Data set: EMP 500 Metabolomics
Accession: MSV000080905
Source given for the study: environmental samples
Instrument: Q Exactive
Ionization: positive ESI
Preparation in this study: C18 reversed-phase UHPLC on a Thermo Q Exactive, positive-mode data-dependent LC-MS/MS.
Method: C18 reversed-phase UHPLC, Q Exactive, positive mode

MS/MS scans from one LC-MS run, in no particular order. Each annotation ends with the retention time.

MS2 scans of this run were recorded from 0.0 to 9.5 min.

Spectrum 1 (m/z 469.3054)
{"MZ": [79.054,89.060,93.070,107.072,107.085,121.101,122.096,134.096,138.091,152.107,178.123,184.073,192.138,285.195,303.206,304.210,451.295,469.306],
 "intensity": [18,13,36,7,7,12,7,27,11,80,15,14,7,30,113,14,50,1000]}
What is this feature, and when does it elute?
Ion formula C28H41N2O4+; adduct and structure open. RT 2.9 min.
Annotated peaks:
- 79.054 C6H7+
- 93.070 C7H9+
- 107.085 C8H11+
- 121.101 C9H13+
- 122.096 C8H12N+
- 134.096 C9H12N+
- 138.091 C8H12NO+
- 152.107 C9H14NO+
- 178.123 C11H16NO+
- 184.073 C9H12O4+•
- 192.138 C12H18NO+
- 285.195 C18H25N2O+
- 303.206 C18H27N2O2+
- 451.295 C28H39N2O3+ (loss of H2O)
- 469.306 precursor

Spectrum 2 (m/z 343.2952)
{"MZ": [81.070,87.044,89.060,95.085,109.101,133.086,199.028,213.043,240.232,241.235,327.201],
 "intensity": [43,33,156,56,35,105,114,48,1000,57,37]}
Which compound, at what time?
Tentative: Lauramidopropyl betaine (C19H39N2O3, [M]+), C[N+](C)(CCCNC(=O)CCCCCCCCCCC)CC(=O)O, or a close isomer. The spectrum does not place double bonds or branches. RT 3.4 min.
Annotated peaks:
- 95.085 C7H11+
- 109.101 C8H13+
- 240.232 C15H30NO+

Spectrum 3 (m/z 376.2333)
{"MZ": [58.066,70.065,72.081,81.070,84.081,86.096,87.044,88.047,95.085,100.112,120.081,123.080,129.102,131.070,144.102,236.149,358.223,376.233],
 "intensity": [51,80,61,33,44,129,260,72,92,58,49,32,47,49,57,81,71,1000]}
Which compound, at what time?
Ion formula C18H34NO7+; adduct and structure open. RT 1.7 min.
Annotated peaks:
- 58.066 C3H8N+
- 70.065 C4H8N+
- 72.081 C4H10N+
- 81.070 C6H9+
- 84.081 C5H10N+
- 86.096 C5H12N+
- 87.044 C4H7O2+
- 95.085 C7H11+
- 100.112 C6H14N+
- 120.081 C8H10N+
- 123.080 C8H11O+
- 131.070 C6H11O3+
- 144.102 C7H14NO2+
- 236.149 C10H22NO5+
- 358.223 C18H32NO6+ (loss of H2O)
- 376.233 precursor

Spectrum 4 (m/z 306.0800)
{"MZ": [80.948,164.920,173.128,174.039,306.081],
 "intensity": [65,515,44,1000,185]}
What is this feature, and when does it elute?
Ion formula C10H13N5NaO5+; adduct and structure open. Another ion of the same compound would help confirm this. RT 0.4 min.
Annotated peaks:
- 174.039 C5H5N5NaO+
- 306.081 precursor

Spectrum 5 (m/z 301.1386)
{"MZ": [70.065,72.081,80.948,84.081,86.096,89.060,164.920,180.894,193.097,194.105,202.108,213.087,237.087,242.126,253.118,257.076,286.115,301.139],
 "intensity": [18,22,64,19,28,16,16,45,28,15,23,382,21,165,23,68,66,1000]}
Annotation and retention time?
Likely formula C13H20N2O6 ([M+H]+, ion C13H21N2O6+). RT 0.4 min.
Candidates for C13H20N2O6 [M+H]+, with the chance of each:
- COC1=C(NC=CCO)CC(O)(CO)CC1=NCC(=O)O (in silico) (8%)
- CC=CNC1=C(OC)C(=NCC(=O)O)C(O)C(O)(CO)C1 (in silico) (3%)
- none of these (89%)
Annotated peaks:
- 70.065 C4H8N+
- 72.081 C4H10N+
- 84.081 C5H10N+
- 86.096 C5H12N+
- 89.060 C4H9O2+
- 193.097 C10H13N2O2+
- 202.108 C9H16NO4+ (loss of C4H5NO2)
- 213.087 C9H13N2O4+ (loss of C4H8O2)
- 237.087 C11H13N2O4+ (loss of C2H8O2)
- 242.126 C11H18N2O4+•
- 253.118 C12H17N2O4+ (loss of CH4O2)
- 257.076 C10H13N2O6+ (loss of C3H8)
- 286.115 C12H18N2O6+•
- 301.139 precursor

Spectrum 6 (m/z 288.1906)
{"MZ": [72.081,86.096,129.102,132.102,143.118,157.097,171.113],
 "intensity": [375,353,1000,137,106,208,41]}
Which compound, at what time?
Level 3: related to the [M+H]+ ion of ValylIsoleucine, CCC(C)C(NC(=O)C(N)C(C)C)C(=O)O, with +C2H3NO (+57.0215 Da). So [M+H]+ of C13H25N3O4. The formula is firmer than the structure. RT 1.7 min.
Annotated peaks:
- 72.081 C4H10N+
- 86.096 C5H12N+
- 129.102 C6H13N2O+
- 132.102 C6H14NO2+
- 143.118 C7H15N2O+

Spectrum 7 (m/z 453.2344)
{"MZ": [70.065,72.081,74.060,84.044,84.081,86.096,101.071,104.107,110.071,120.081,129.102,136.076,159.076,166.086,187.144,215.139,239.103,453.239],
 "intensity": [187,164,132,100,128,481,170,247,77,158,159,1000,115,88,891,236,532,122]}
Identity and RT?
Likely formula C21H32N4O7 ([M+H]+, ion C21H33N4O7+). RT 1.6 min.
Annotated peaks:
- 70.065 C4H8N+
- 72.081 C4H10N+
- 74.060 C3H8NO+
- 84.044 C4H6NO+
- 84.081 C5H10N+
- 86.096 C5H12N+
- 101.071 C4H9N2O+
- 104.107 C5H14NO+
- 110.071 C5H8N3+
- 120.081 C8H10N+
- 129.102 C6H13N2O+
- 136.076 C8H10NO+
- 159.076 C6H11N2O3+
- 166.086 C9H12NO2+
- 187.144 C9H19N2O2+
- 215.139 C10H19N2O3+
- 239.103 C11H15N2O4+
- 453.239 precursor

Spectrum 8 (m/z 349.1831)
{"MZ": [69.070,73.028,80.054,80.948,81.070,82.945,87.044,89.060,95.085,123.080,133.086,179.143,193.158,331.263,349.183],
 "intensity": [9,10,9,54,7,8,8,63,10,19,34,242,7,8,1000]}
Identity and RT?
C14H30O8, seen as [M+Na]+; assigned to heptaethylene glycol, OCCOCCOCCOCCOCCOCCOCCO. Another ion of the same compound would help confirm this. RT 4.8 min.
Annotated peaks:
- 73.028 C3H5O2+
- 89.060 C4H9O2+ from *CCOCCO
- 123.080 C8H11O+
- 179.143 C12H19O+
- 349.183 precursor

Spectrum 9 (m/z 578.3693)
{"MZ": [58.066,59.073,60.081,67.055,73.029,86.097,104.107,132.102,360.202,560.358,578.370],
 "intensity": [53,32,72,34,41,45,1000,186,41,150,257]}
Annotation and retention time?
Tentative composition C32H52NO8+. RT 3.6 min.
Annotated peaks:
- 58.066 C3H8N+
- 60.081 C3H10N+
- 73.029 C3H5O2+
- 86.097 C5H12N+
- 104.107 C5H14NO+
- 132.102 C6H14NO2+
- 360.202 C17H30NO7+
- 560.358 C32H50NO7+ (loss of H2O)
- 578.370 precursor

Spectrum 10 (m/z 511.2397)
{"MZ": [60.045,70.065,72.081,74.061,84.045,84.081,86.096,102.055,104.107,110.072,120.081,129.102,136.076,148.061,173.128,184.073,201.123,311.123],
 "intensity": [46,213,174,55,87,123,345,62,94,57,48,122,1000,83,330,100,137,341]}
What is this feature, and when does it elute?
Likely formula C23H34N4O9 ([M+H]+, ion C23H35N4O9+). RT 1.6 min.
Annotated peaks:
- 60.045 C2H6NO+
- 70.065 C4H8N+
- 72.081 C4H10N+
- 74.061 C3H8NO+
- 84.045 C4H6NO+
- 84.081 C5H10N+
- 86.096 C5H12N+
- 102.055 C4H8NO2+
- 104.107 C5H14NO+
- 110.072 C5H8N3+
- 120.081 C8H10N+
- 129.102 C6H13N2O+
- 136.076 C8H10NO+
- 148.061 C5H10NO4+
- 173.128 C8H17N2O2+
- 184.073 C9H12O4+•
- 201.123 C9H17N2O3+
- 311.123 C14H19N2O6+
